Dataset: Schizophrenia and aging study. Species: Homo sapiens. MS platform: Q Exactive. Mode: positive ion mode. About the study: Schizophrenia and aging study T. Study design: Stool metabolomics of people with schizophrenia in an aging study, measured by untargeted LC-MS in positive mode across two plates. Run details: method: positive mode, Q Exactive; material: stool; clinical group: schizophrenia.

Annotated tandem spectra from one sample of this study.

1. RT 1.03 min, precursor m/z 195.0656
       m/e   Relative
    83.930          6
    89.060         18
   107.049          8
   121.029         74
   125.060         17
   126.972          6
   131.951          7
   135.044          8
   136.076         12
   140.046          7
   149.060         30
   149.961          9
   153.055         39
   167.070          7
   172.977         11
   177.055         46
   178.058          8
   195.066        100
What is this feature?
Ion C10H11O4+, likely [M+H]+ of C10H10O4; structure open.
Annotated peaks: m/z 107.049 C7H7O+ (C3H4O3 lost) | m/z 121.029 C7H5O2+ (C3H6O2 lost) | m/z 125.060 C7H9O2+ (C3H2O2 lost) | m/z 135.044 C8H7O2+ (C2H4O2 lost) | m/z 149.060 C9H9O2+ (CH2O2 lost) | m/z 153.055 C8H9O3+ (C2H2O lost) | m/z 167.070 C9H11O3+ (CO lost) | m/z 177.055 C10H9O3+ (H2O lost) | m/z 195.066 C10H11O4+ (precursor)

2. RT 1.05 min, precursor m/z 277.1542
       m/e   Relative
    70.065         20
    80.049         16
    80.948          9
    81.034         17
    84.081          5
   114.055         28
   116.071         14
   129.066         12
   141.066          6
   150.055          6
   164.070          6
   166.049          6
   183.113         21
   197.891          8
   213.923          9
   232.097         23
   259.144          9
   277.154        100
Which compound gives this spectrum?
Ion formula probably C15H21N2O3+.
Annotated peaks: m/z 70.065 C4H8N+ | m/z 80.049 C5H6N+ | m/z 81.034 C5H5O+ | m/z 84.081 C5H10N+ | m/z 114.055 C5H8NO2+ | m/z 116.071 C5H10NO2+ | m/z 129.066 C5H9N2O2+ | m/z 141.066 C6H9N2O2+ | m/z 150.055 C8H8NO2+ | m/z 164.070 C9H10NO2+ | m/z 183.113 C9H15N2O2+ (C6H6O lost) | m/z 232.097 C13H14NO3+ (C2H7N lost) | m/z 259.144 C15H19N2O2+ (H2O lost) | m/z 277.154 C15H21N2O3+ (precursor)

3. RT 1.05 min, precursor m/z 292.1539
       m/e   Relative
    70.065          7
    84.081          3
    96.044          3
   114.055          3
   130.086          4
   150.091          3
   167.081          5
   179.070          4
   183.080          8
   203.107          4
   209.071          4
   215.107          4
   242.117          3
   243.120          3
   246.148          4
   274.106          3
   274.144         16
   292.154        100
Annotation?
Ion C16H22NO4+, likely [M+H]+ of C16H21NO4; structure open.
Annotated peaks: m/z 70.065 C4H8N+ | m/z 84.081 C5H10N+ | m/z 96.044 C5H6NO+ | m/z 114.055 C5H8NO2+ | m/z 130.086 C6H12NO2+ | m/z 150.091 C9H12NO+ | m/z 179.070 C10H11O3+ | m/z 183.080 C13H11O+ | m/z 203.107 C13H15O2+ (C3H7NO2 lost) | m/z 215.107 C14H15O2+ (C2H7NO2 lost) | m/z 242.117 C15H16NO2+ (CH6O2 lost) | m/z 246.148 C15H20NO2+ (CH2O2 lost) | m/z 274.144 C16H20NO3+ (H2O lost) | m/z 292.154 C16H22NO4+ (precursor)

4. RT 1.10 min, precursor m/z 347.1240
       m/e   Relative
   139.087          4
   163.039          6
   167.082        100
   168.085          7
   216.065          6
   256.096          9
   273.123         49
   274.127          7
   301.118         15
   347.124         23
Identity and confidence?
Ion C17H19N2O6+, likely [M+H]+ of C17H18N2O6; structure open.
Annotated peaks: m/z 139.087 C7H11N2O+ | m/z 163.039 C9H7O3+ | m/z 167.082 C8H11N2O2+ | m/z 216.065 C12H10NO3+ | m/z 256.096 C15H14NO3+ (C2H5NO3 lost) | m/z 273.123 C15H17N2O3+ (C2H2O3 lost) | m/z 301.118 C16H17N2O4+ (CH2O2 lost) | m/z 347.124 C17H19N2O6+ (precursor)

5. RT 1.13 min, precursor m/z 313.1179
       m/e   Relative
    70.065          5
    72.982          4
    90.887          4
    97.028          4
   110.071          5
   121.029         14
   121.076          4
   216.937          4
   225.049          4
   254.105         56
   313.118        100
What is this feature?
Ion formula probably C17H17N2O4+.
Annotated peaks: m/z 70.065 C4H8N+ | m/z 97.028 C5H5O2+ | m/z 121.029 C7H5O2+ | m/z 121.076 C7H9N2+ | m/z 254.105 C15H14N2O2+• | m/z 313.118 C17H17N2O4+ (precursor)

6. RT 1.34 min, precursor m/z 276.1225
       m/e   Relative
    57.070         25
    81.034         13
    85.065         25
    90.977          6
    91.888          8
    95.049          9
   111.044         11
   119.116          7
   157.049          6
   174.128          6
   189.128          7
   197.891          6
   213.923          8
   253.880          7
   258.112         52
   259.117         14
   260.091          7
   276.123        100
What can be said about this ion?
Composition C15H18NO4+; not identified further.
Annotated peaks: m/z 57.070 C4H9+ | m/z 81.034 C5H5O+ | m/z 85.065 C5H9O+ | m/z 95.049 C6H7O+ | m/z 111.044 C6H7O2+ | m/z 157.049 C7H9O4+ | m/z 174.128 C12H16N+ | m/z 189.128 C13H17O+ (C2HNO3 lost) | m/z 258.112 C15H16NO3+ (H2O lost) | m/z 260.091 C14H14NO4+ (CH4 lost) | m/z 276.123 C15H18NO4+ (precursor)

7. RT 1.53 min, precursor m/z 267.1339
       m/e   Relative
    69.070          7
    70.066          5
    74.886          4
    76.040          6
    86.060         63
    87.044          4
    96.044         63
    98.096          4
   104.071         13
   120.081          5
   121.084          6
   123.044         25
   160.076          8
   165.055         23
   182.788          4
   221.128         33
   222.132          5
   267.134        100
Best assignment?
Ion C13H19N2O4+, likely [M+H]+ of C13H18N2O4; structure open. Likely class: Carboxylic acids and derivatives.
Possible structures for C13H18N2O4 [M+H]+ (probability): 48% 2-(4-aminobutanoylamino)-3-(4-hydroxyphenyl)propanoic acid, NCCCC(=O)NC(Cc1ccc(O)cc1)C(=O)O | 9% CC(CC(N)=O)NC(Cc1ccc(O)cc1)C(=O)O | 3% CNCCC(=O)NC(Cc1ccc(O)cc1)C(=O)O | 40% not listed
Annotated peaks: m/z 69.070 C5H9+ | m/z 70.066 C4H8N+ | m/z 76.040 C2H6NO2+ | m/z 86.060 C4H8NO+ | m/z 87.044 C4H7O2+ | m/z 96.044 C5H6NO+ | m/z 98.096 C6H12N+ | m/z 104.071 C4H10NO2+ | m/z 120.081 C8H10N+ | m/z 123.044 C7H7O2+ | m/z 160.076 C10H10NO+ | m/z 165.055 C9H9O3+ | m/z 221.128 C12H17N2O2+ (CH2O2 lost) | m/z 267.134 C13H19N2O4+ (precursor)

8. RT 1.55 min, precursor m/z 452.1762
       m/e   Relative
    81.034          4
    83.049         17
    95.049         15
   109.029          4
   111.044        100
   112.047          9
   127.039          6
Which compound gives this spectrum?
Ion C18H30NO12+, likely [M+NH4]+ of C18H26O12; structure open.
Annotated peaks: m/z 81.034 C5H5O+ | m/z 83.049 C5H7O+ | m/z 95.049 C6H7O+ | m/z 109.029 C6H5O2+ | m/z 111.044 C6H7O2+ | m/z 127.039 C6H7O3+

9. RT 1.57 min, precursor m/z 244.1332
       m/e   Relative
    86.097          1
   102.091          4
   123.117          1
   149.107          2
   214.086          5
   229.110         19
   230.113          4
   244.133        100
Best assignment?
Ion C15H18NO2+, likely [M+H]+ of C15H17NO2; structure open.
Possible structures for C15H17NO2 [M+H]+ (probability): 12% 4-methoxy-N-(4-methoxyphenyl)-N-methylaniline, COc1ccc(N(C)c2ccc(OC)cc2)cc1 | 10% 5,8-dimethoxy-1,2,3,4-tetrahydroacridine, COc1ccc(OC)c2nc3c(cc12)CCCC3 | 78% not listed
Annotated peaks: m/z 86.097 C5H12N+ | m/z 102.091 C5H12NO+ | m/z 123.117 C9H15+ | m/z 214.086 C13H12NO2+ (C2H6 lost) | m/z 229.110 C14H15NO2+• | m/z 244.133 C15H18NO2+ (precursor)

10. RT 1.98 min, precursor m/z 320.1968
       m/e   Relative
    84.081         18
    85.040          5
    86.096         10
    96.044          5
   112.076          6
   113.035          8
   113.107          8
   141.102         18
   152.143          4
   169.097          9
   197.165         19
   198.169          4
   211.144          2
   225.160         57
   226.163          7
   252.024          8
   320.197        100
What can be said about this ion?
Composition C17H26N3O3+; not identified further.
Annotated peaks: m/z 84.081 C5H10N+ | m/z 85.040 C3H5N2O+ | m/z 86.096 C5H12N+ | m/z 96.044 C5H6NO+ | m/z 112.076 C6H10NO+ | m/z 113.035 C4H5N2O2+ | m/z 113.107 C6H13N2+ | m/z 141.102 C7H13N2O+ | m/z 152.143 C10H18N+ | m/z 169.097 C8H13N2O2+ | m/z 197.165 C11H21N2O+ | m/z 211.144 C11H19N2O2+ | m/z 225.160 C12H21N2O2+ (C5H5NO lost) | m/z 320.197 C17H26N3O3+ (precursor)

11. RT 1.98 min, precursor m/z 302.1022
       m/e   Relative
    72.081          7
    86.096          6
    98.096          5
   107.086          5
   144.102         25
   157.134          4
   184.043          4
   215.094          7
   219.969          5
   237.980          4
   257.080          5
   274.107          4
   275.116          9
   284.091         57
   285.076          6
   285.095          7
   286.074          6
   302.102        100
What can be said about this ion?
Ion formula probably C16H16NO5+.
Annotated peaks: m/z 72.081 C4H10N+ | m/z 107.086 C8H11+ | m/z 215.094 C13H13NO2+• | m/z 257.080 C15H13O4+ (CH3NO lost) | m/z 274.107 C15H16NO4+ (CO lost) | m/z 284.091 C16H14NO4+ (H2O lost) | m/z 285.076 C16H13O5+ (NH3 lost) | m/z 302.102 C16H16NO5+ (precursor)

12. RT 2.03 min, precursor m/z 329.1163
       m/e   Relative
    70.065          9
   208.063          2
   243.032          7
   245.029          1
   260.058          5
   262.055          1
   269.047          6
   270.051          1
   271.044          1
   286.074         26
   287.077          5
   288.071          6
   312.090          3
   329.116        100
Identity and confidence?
Ion C17H18ClN4O+, likely [M+H]+ of C17H17ClN4O; structure open.
Annotated peaks: m/z 70.065 C4H8N+ | m/z 208.063 C10H11ClN3+ | m/z 243.032 C13H8ClN2O+ (C4H10N2 lost) | m/z 260.058 C13H11ClN3O+ (C4H7N lost) | m/z 269.047 C15H10ClN2O+ (C2H8N2 lost) | m/z 286.074 C15H13ClN3O+ (C2H5N lost) | m/z 312.090 C17H15ClN3O+ (NH3 lost) | m/z 329.116 C17H18ClN4O+ (precursor)

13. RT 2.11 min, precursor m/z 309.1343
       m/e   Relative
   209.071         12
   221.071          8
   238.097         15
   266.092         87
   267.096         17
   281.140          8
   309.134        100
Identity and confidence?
Ion C17H17N4O2+, likely [M+H]+ of C17H16N4O2; structure open.
Annotated peaks: m/z 209.071 C13H9N2O+ | m/z 221.071 C14H9N2O+ (C3H8N2O lost) | m/z 238.097 C14H12N3O+ (C3H5NO lost) | m/z 266.092 C15H12N3O2+ (C2H5N lost) | m/z 281.140 C16H17N4O+ (CO lost) | m/z 309.134 C17H17N4O2+ (precursor)

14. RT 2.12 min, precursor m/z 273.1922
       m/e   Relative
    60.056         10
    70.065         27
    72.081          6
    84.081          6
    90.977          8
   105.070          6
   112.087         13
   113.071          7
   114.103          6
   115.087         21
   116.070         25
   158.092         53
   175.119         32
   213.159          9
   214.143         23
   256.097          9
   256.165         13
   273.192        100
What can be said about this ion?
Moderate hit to Arg-C6:0, CCCCCC(=O)NC(CCCNC(=N)N)C(=O)O; C12H24N4O3 as [M+H]+. The formula is firmer than the structure.
Annotated peaks: m/z 70.065 C4H8N+ | m/z 72.081 C4H10N+ | m/z 112.087 C5H10N3+ | m/z 113.071 C5H9N2O+ | m/z 114.103 C5H12N3+ | m/z 115.087 C5H11N2O+ | m/z 116.070 C5H10NO2+ | m/z 158.092 C6H12N3O2+ | m/z 175.119 C6H15N4O2+ (C6H10O lost) | m/z 213.159 C11H21N2O2+ (CH4N2O lost) | m/z 214.143 C11H20NO3+ (CH5N3 lost) | m/z 256.165 C12H22N3O3+ (NH3 lost) | m/z 273.192 C12H25N4O3+ (precursor)

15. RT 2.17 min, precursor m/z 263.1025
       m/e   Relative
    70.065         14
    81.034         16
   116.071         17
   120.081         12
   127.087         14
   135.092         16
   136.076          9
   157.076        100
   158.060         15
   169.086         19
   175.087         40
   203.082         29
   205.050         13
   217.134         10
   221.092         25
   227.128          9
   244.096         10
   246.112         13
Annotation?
Ion C13H15N2O4+, likely [M+H]+ of C13H14N2O4; structure open.
Annotated peaks: m/z 70.065 C4H8N+ | m/z 81.034 C5H5O+ | m/z 116.071 C5H10NO2+ | m/z 120.081 C8H10N+ | m/z 127.087 C6H11N2O+ | m/z 135.092 C8H11N2+ | m/z 136.076 C8H10NO+ | m/z 157.076 C10H9N2+ | m/z 158.060 C10H8NO+ | m/z 169.086 C9H13O3+ (C4H2N2O lost) | m/z 175.087 C10H11N2O+ (C3H4O3 lost) | m/z 203.082 C11H11N2O2+ (C2H4O2 lost) | m/z 205.050 C11H9O4+ (C2H6N2 lost) | m/z 221.092 C11H13N2O3+ (C2H2O lost)

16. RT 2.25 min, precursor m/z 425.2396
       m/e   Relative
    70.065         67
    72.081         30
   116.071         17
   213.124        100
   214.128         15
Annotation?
Composition C20H33N4O6+; not identified further. Likely class: Polypeptides.
Annotated peaks: m/z 70.065 C4H8N+ | m/z 72.081 C4H10N+ | m/z 116.071 C5H10NO2+ | m/z 213.124 C10H17N2O3+

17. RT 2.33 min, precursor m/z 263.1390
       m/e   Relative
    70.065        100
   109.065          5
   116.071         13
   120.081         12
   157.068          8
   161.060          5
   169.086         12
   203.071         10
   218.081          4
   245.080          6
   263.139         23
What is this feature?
Ion formula probably C14H19N2O3+.
Annotated peaks: m/z 70.065 C4H8N+ | m/z 109.065 C7H9O+ | m/z 116.071 C5H10NO2+ | m/z 120.081 C8H10N+ | m/z 161.060 C10H9O2+ | m/z 169.086 C9H13O3+ (C5H6N2 lost) | m/z 203.071 C12H11O3+ (C2H8N2 lost) | m/z 218.081 C12H12NO3+ (C2H7N lost) | m/z 263.139 C14H19N2O3+ (precursor)

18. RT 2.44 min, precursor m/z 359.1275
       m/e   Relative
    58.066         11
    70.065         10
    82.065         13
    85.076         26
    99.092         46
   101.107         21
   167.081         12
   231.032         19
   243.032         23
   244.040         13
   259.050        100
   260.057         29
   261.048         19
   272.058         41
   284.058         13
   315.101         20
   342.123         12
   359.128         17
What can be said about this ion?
Level 3: related to the [M+H]+ ion of Clozapine N-oxide, C[N+]1([O-])CCN(C2=Nc3cc(Cl)ccc3Nc3ccccc32)CC1, with +O (+15.9949 Da). Formula C18H19ClN4O2, [M+H]+. Suggests an extra oxygen (hydroxylated or oxidized form). The scaffold is a hypothesis.
Annotated peaks: m/z 58.066 C3H8N+ | m/z 70.065 C4H8N+ | m/z 82.065 C5H8N+ | m/z 85.076 C4H9N2+ | m/z 99.092 C5H11N2+ | m/z 101.107 C5H13N2+ | m/z 231.032 C12H8ClN2O+ | m/z 243.032 C13H8ClN2O+ | m/z 244.040 C13H9ClN2O+• | m/z 259.050 C13H10ClN3O+• | m/z 272.058 C14H11ClN3O+ (C4H9NO lost) | m/z 284.058 C15H11ClN3O+ (C3H9NO lost) | m/z 315.101 C16H16ClN4O+ (C2H4O lost) | m/z 359.128 C18H20ClN4O2+ (precursor)

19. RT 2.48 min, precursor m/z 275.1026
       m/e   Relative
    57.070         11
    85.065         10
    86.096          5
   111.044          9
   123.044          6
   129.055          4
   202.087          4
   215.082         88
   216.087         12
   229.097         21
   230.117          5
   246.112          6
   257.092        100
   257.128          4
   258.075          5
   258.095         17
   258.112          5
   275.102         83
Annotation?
Ion C14H15N2O4+, likely [M+H]+ of C14H14N2O4; structure open.
Possible structures for C14H14N2O4 [M+H]+ (probability): 13% O=C(O)CC1NC(C(=O)O)Cc2c1[nH]c1ccccc21 (in silico) | 3% CC1(C(=O)O)NC(C(=O)O)Cc2c1[nH]c1ccccc21 | 84% not listed
Annotated peaks: m/z 57.070 C4H9+ | m/z 85.065 C5H9O+ | m/z 111.044 C6H7O2+ | m/z 123.044 C7H7O2+ | m/z 129.055 C6H9O3+ | m/z 202.087 C12H12NO2+ (C2H3NO2 lost) | m/z 215.082 C12H11N2O2+ (C2H4O2 lost) | m/z 229.097 C13H13N2O2+ (CH2O2 lost) | m/z 257.092 C14H13N2O3+ (H2O lost) | m/z 258.075 C14H12NO4+ (NH3 lost) | m/z 275.102 C14H15N2O4+ (precursor)

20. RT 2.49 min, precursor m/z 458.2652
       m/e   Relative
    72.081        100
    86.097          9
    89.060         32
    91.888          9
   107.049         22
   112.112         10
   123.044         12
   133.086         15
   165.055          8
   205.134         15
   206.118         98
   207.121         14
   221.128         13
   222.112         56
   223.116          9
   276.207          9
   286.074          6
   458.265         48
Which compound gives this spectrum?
Ion C25H36N3O5+, likely [M+H]+ of C25H35N3O5; structure open. Likely class: Phenols.
Possible structures for C25H35N3O5 [M+H]+ (probability): 10% NCCCCN(CCCNC(=O)CCc1ccc(O)cc1)C(=O)CCc1ccc(O)c(O)c1 (in silico) | 6% NCCCCN(CCCNC(=O)CCc1ccc(O)c(O)c1)C(=O)CCc1ccc(O)cc1 (in silico) | 84% not listed
Annotated peaks: m/z 72.081 C4H10N+ | m/z 86.097 C5H12N+ | m/z 107.049 C7H7O+ | m/z 112.112 C7H14N+ | m/z 123.044 C7H7O2+ | m/z 165.055 C9H9O3+ | m/z 205.134 C12H17N2O+ | m/z 206.118 C12H16NO2+ | m/z 221.128 C12H17N2O2+ | m/z 222.112 C12H16NO3+ | m/z 276.207 C16H26N3O+ | m/z 458.265 C25H36N3O5+ (precursor)

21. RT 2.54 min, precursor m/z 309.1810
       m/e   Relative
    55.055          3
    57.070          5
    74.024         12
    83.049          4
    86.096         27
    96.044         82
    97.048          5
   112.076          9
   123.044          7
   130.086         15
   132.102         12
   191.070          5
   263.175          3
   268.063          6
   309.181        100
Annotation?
Ion formula probably C16H25N2O4+. Likely class: Carboxylic acids and derivatives.
Annotated peaks: m/z 55.055 C4H7+ | m/z 57.070 C4H9+ | m/z 74.024 C2H4NO2+ | m/z 83.049 C5H7O+ | m/z 86.096 C5H12N+ | m/z 96.044 C5H6NO+ | m/z 112.076 C6H10NO+ | m/z 123.044 C7H7O2+ | m/z 130.086 C6H12NO2+ | m/z 132.102 C6H14NO2+ | m/z 191.070 C11H11O3+ | m/z 263.175 C15H23N2O2+ (CH2O2 lost) | m/z 309.181 C16H25N2O4+ (precursor)

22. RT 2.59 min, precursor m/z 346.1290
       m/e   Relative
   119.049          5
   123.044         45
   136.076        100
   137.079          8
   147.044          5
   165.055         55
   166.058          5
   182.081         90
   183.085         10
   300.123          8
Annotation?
Composition C18H20NO6+; not identified further. Likely class: Carboxylic acids and derivatives.
Annotated peaks: m/z 119.049 C8H7O+ | m/z 123.044 C7H7O2+ | m/z 136.076 C8H10NO+ | m/z 147.044 C9H7O2+ | m/z 165.055 C9H9O3+ | m/z 182.081 C9H12NO3+ | m/z 300.123 C17H18NO4+ (CH2O2 lost)

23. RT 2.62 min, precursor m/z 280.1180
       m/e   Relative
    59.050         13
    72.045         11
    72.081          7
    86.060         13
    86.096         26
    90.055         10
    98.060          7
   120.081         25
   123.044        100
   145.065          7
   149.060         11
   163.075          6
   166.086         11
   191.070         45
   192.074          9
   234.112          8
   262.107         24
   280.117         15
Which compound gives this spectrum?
Composition C14H18NO5+; not identified further.
Annotated peaks: m/z 59.050 C3H7O+ | m/z 72.045 C3H6NO+ | m/z 72.081 C4H10N+ | m/z 86.060 C4H8NO+ | m/z 86.096 C5H12N+ | m/z 90.055 C3H8NO2+ | m/z 98.060 C5H8NO+ | m/z 120.081 C8H10N+ | m/z 123.044 C7H7O2+ | m/z 145.065 C10H9O+ | m/z 149.060 C9H9O2+ | m/z 163.075 C10H11O2+ | m/z 166.086 C9H12NO2+ | m/z 191.070 C11H11O3+ (C3H7NO2 lost) | m/z 234.112 C13H16NO3+ (CH2O2 lost) | m/z 262.107 C14H16NO4+ (H2O lost) | m/z 280.117 C14H18NO5+ (precursor)

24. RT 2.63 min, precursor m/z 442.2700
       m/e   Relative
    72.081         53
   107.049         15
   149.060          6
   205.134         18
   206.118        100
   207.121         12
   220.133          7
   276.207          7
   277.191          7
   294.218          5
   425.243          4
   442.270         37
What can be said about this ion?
Ion C25H36N3O4+, likely [M+H]+ of C25H35N3O4; structure open. Likely class: Phenols.
Possible structures for C25H35N3O4 [M+H]+ (probability): 17% NCCCCN(CCCNC(=O)CCc1ccc(O)cc1)C(=O)CCc1ccc(O)cc1 (in silico) | 3% O=C(CCc1ccc(O)cc1)NCCCCNCCCNC(=O)CCc1ccc(O)cc1 (in silico) | 80% not listed
Annotated peaks: m/z 72.081 C4H10N+ | m/z 107.049 C7H7O+ | m/z 149.060 C9H9O2+ | m/z 205.134 C12H17N2O+ | m/z 206.118 C12H16NO2+ | m/z 220.133 C13H18NO2+ | m/z 276.207 C16H26N3O+ | m/z 277.191 C16H25N2O2+ | m/z 294.218 C16H28N3O2+ | m/z 425.243 C25H33N2O4+ (NH3 lost) | m/z 442.270 C25H36N3O4+ (precursor)

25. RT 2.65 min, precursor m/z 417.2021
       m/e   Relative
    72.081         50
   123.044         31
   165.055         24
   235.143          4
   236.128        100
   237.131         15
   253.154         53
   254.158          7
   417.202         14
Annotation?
Ion C22H29N2O6+, likely [M+H]+ of C22H28N2O6; structure open. Likely class: Phenols.
Possible structures for C22H28N2O6 [M+H]+ (probability): 20% O=C(CCc1ccc(O)c(O)c1)NCCCCNC(=O)CCc1ccc(O)c(O)c1 (in silico) | 4% O=C(CCc1ccc(O)cc1O)NCCCCNC(=O)CCc1ccc(O)cc1O | 76% not listed
Annotated peaks: m/z 72.081 C4H10N+ | m/z 123.044 C7H7O2+ | m/z 165.055 C9H9O3+ | m/z 235.143 C13H19N2O2+ | m/z 236.128 C13H18NO3+ | m/z 253.154 C13H21N2O3+ | m/z 417.202 C22H29N2O6+ (precursor)

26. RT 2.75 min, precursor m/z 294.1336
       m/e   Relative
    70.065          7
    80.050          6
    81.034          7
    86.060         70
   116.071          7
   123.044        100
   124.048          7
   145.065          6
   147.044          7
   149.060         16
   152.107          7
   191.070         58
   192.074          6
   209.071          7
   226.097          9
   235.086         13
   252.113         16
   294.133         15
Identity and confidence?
Composition C15H20NO5+; not identified further.
Annotated peaks: m/z 70.065 C4H8N+ | m/z 80.050 C5H6N+ | m/z 81.034 C5H5O+ | m/z 86.060 C4H8NO+ | m/z 116.071 C5H10NO2+ | m/z 123.044 C7H7O2+ | m/z 145.065 C10H9O+ | m/z 147.044 C9H7O2+ | m/z 149.060 C9H9O2+ | m/z 152.107 C9H14NO+ | m/z 191.070 C11H11O3+ | m/z 294.133 C15H20NO5+ (precursor)

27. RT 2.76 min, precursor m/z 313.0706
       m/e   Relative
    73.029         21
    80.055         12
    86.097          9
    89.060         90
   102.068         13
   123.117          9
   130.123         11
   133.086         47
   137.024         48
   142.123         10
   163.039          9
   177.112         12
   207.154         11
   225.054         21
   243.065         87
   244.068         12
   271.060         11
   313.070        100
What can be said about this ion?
Ion C17H13O6+; neutral C17H12O6, RDBE 12; structure open.
Annotated peaks: m/z 73.029 C3H5O2+ | m/z 137.024 C7H5O3+ | m/z 163.039 C9H7O3+ | m/z 225.054 C14H9O3+ (C3H4O3 lost) | m/z 243.065 C14H11O4+ (C3H2O2 lost) | m/z 271.060 C15H11O5+ (C2H2O lost) | m/z 313.070 C17H13O6+ (precursor)

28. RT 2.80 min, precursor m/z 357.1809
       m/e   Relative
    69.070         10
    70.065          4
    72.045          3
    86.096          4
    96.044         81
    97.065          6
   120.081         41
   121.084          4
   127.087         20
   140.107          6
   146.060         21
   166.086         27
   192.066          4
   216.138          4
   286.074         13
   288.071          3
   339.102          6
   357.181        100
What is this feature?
Ion C20H25N2O4+, likely [M+H]+ of C20H24N2O4; structure open. Likely class: Carboxylic acids and derivatives.
Annotated peaks: m/z 69.070 C5H9+ | m/z 70.065 C4H8N+ | m/z 72.045 C3H6NO+ | m/z 86.096 C5H12N+ | m/z 96.044 C5H6NO+ | m/z 97.065 C6H9O+ | m/z 120.081 C8H10N+ | m/z 127.087 C6H11N2O+ | m/z 140.107 C8H14NO+ | m/z 146.060 C9H8NO+ | m/z 166.086 C9H12NO2+ | m/z 192.066 C10H10NO3+ | m/z 216.138 C14H18NO+ | m/z 357.181 C20H25N2O4+ (precursor)

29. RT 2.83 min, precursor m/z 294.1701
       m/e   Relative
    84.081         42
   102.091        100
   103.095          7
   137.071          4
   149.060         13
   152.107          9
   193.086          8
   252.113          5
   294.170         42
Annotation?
Composition C16H24NO4+; not identified further.
Annotated peaks: m/z 84.081 C5H10N+ | m/z 102.091 C5H12NO+ | m/z 149.060 C9H9O2+ | m/z 152.107 C9H14NO+ | m/z 193.086 C11H13O3+ | m/z 294.170 C16H24NO4+ (precursor)
